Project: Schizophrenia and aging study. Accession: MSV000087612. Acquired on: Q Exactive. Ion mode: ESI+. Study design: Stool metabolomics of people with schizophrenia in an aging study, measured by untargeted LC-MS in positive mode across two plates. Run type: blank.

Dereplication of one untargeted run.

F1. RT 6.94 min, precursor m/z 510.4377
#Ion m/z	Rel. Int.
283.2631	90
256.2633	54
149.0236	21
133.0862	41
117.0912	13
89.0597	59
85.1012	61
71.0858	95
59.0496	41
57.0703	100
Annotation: Composition C27H60NO7+; not identified further. Likely class: Organooxygen compounds. Estimated probability 0.99.
Annotated peaks: m/z 57.0703 C4H9+ | m/z 59.0496 C3H7O+ | m/z 71.0858 C5H11+ | m/z 85.1012 C6H13+ | m/z 117.0912 C6H13O2+ | m/z 256.2633 C16H34NO+

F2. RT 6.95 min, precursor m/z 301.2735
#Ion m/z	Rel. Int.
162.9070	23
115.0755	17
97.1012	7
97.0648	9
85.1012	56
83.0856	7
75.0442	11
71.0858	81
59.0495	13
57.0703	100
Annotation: Ion C18H37O3+, likely [M+H]+ of C18H36O3; structure open. Estimated probability 0.87.
Annotated peaks: m/z 57.0703 C4H9+ | m/z 59.0495 C3H7O+ | m/z 71.0858 C5H11+ | m/z 75.0442 C3H7O2+ | m/z 83.0856 C6H11+ | m/z 85.1012 C6H13+ | m/z 97.0648 C6H9O+ | m/z 97.1012 C7H13+ | m/z 115.0755 C6H11O2+

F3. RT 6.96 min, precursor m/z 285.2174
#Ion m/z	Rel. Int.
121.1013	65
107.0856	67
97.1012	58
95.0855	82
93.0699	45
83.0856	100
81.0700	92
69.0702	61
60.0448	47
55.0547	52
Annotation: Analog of FA 12:1 amide of glycine; mass difference +29.0265, +CH3N. That gives C15H28N2O3 ([M+H]+). The link is tentative.
Annotated peaks: m/z 55.0547 C4H7+ | m/z 69.0702 C5H9+ | m/z 81.0700 C6H9+ | m/z 83.0856 C6H11+ | m/z 93.0699 C7H9+ | m/z 95.0855 C7H11+ | m/z 97.1012 C7H13+ | m/z 107.0856 C8H11+
